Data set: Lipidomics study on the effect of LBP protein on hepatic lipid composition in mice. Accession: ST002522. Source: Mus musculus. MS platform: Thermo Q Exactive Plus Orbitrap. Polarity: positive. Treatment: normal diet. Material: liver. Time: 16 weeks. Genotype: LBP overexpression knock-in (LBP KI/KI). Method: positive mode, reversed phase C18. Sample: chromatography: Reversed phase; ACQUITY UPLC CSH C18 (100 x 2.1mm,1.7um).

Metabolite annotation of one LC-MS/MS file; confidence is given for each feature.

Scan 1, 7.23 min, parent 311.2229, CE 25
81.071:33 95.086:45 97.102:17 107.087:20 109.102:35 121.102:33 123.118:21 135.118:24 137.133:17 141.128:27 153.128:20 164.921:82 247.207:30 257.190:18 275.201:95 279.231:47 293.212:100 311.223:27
Ion formula C18H31O4+; adduct and structure open.

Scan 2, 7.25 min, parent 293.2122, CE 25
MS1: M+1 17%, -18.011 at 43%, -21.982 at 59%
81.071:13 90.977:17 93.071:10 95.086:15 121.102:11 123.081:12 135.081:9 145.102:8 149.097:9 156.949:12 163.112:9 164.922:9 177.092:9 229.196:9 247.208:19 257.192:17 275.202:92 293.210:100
No annotation.

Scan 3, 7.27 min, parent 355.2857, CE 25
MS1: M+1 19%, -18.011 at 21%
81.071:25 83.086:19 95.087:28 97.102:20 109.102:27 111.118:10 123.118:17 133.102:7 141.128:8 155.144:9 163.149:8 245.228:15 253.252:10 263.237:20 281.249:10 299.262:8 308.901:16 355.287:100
Ion formula C21H39O4+; adduct and structure open.

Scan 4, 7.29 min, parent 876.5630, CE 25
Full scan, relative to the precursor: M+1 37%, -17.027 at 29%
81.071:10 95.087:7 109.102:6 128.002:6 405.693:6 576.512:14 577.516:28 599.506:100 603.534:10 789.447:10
PI 36:4, C45H79O13P, [M+NH4]+; phosphatidylinositol by its class-specific fragments.

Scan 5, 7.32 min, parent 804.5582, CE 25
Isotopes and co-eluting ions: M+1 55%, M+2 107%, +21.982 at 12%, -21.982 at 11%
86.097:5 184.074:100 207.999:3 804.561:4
Main product ions: 184.074 C5H15NO4P+, 86.097 C5H12N+. [M+H]+ of PC 38:7, C46H78NO8P.

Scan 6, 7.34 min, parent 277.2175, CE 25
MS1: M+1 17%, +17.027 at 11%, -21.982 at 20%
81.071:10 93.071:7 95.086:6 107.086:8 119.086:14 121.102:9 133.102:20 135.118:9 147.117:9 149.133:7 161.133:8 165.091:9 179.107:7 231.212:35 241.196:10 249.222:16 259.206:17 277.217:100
Ion formula C18H29O2+; adduct and structure open.

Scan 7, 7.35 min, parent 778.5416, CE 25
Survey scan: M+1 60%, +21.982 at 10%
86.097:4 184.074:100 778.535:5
Likely formula C44H76NO8P ([M+H]+, ion C44H77NO8P+). Class: Glycerophospholipids.

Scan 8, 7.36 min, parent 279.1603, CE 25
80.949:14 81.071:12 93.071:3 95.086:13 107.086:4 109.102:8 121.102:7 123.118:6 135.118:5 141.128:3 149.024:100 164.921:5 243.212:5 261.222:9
Peaks explained: 149.024 C8H5O3+, 95.086 C7H11+, 81.071 C6H9+. Likely formula C16H22O4 ([M+H]+, ion C16H23O4+). Class: Benzene and substituted derivatives.
Ranked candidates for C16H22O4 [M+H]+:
  Octyl hydrogen phthalate, CCCCCCCCOC(=O)c1ccccc1C(=O)O, p=0.12
  Dibutyl phthalate, CCCCOC(=O)c1ccccc1C(=O)OCCCC, p=0.04
  none of these, p=0.84

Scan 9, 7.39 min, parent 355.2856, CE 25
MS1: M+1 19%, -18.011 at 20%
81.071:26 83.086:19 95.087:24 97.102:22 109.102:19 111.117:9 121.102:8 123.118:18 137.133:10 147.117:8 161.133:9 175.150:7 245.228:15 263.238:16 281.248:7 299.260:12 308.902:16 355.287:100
Ion formula C21H39O4+; adduct and structure open.

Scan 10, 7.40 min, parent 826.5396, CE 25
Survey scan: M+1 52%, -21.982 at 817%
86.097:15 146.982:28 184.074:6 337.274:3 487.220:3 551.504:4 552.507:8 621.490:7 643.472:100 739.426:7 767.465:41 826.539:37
Likely formula C46H78NO8P ([M+Na]+, ion C46H78NNaO8P+).

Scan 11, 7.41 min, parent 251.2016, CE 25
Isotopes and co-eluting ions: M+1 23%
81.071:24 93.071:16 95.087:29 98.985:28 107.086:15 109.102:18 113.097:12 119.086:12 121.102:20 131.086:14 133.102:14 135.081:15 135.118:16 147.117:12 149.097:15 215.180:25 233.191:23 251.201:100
Ion formula C16H27O2+; adduct and structure open.

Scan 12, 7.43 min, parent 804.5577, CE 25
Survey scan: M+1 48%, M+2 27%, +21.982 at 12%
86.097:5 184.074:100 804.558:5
Likely formula C46H78NO8P ([M+H]+, ion C46H79NO8P+).

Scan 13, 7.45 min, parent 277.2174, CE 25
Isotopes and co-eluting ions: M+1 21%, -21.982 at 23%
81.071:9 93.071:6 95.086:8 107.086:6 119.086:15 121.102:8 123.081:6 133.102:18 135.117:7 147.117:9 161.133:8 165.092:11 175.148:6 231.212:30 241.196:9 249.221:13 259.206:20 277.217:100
Fragment formulas: 231.212 C17H27+, 133.102 C10H13+. Ion formula C18H29O2+; adduct and structure open.

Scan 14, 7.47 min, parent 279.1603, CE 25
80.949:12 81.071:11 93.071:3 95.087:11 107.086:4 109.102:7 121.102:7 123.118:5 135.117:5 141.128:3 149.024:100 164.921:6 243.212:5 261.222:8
Likely formula C16H22O4 ([M+H]+, ion C16H23O4+). Class: Benzene and substituted derivatives.
Ranked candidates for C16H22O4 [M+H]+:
  Dibutyl phthalate, CCCCOC(=O)c1ccccc1C(=O)OCCCC, p=0.14
  Diisobutyl phthalate, CC(C)COC(=O)c1ccccc1C(=O)OCC(C)C, p=0.06
  Octyl hydrogen phthalate, CCCCCCCCOC(=O)c1ccccc1C(=O)O, p=0.06
  2-O-butan-2-yl 1-O-butyl benzene-1,2-dicarboxylate, CCCCOC(=O)c1ccccc1C(=O)OC(C)CC, p=0.04
  none of these, p=0.70

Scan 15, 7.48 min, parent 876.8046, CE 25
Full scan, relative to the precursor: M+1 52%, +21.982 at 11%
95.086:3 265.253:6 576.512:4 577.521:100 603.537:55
Lipid: TG 52:2 (C55H102O6, [M+NH4]+).

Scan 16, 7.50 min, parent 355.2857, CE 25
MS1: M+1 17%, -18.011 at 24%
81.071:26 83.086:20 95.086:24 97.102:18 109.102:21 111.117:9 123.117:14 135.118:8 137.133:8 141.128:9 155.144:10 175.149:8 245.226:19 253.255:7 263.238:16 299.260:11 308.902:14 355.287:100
Ion formula C21H39O4+; adduct and structure open.

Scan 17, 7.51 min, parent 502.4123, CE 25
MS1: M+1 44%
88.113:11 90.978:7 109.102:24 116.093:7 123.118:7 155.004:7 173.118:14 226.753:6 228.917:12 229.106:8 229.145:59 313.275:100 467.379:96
Best ion formula, uncertain: C28H56NO6+.

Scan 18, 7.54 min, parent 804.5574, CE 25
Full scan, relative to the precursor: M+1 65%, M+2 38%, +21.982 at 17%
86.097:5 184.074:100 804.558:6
Likely formula C46H78NO8P ([M+H]+, ion C46H79NO8P+).

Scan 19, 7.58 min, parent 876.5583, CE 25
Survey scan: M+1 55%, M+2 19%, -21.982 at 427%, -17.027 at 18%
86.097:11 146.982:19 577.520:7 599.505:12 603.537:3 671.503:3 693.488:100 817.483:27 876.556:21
[M+Na]+ of PC 42:10, C50H80NO8P.

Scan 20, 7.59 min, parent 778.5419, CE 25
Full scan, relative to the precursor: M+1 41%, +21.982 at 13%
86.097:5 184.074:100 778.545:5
Likely formula C44H76NO8P ([M+H]+, ion C44H77NO8P+).
